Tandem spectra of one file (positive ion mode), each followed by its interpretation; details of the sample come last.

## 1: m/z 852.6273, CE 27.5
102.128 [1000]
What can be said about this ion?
Not annotated. RT = 3.3 min

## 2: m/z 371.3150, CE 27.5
129.054 [1000](C6H9O3+) 147.065 [928](C6H11O4+) 111.044 [347](C6H7O2+) 101.060 [269](C5H9O2+) 71.086 [266](C5H11+) 57.070 [160](C4H9+) 83.049 [25] 55.054 [23](C4H7+)
Which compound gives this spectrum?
Neutral formula C22H42O4 ([M+H]+); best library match Di(2-ethylhexyl) adipate, SMILES CCCCC(CC)COC(=O)CCCCC(=O)OCC(CC)CCCC. RT = 0.6 min

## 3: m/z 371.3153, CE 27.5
129.054 [1000](C6H9O3+) 147.065 [946](C6H11O4+) 111.044 [345](C6H7O2+) 101.060 [271](C5H9O2+) 71.086 [258](C5H11+) 57.070 [166](C4H9+) 83.049 [24] 55.054 [23](C4H7+)
What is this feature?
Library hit: Di(2-ethylhexyl) adipate; C22H42O4; [M+H]+; CCCCC(CC)COC(=O)CCCCC(=O)OCC(CC)CCCC. RT = 1.2 min

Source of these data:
MS platform: Thermo Q Exactive Orbitrap
This injection: run type: pooled QC; method: positive mode; sample source: Heart; genotype: CHCHD10 S55L Het; treatment: High Fat Diet; material: Heart
Title: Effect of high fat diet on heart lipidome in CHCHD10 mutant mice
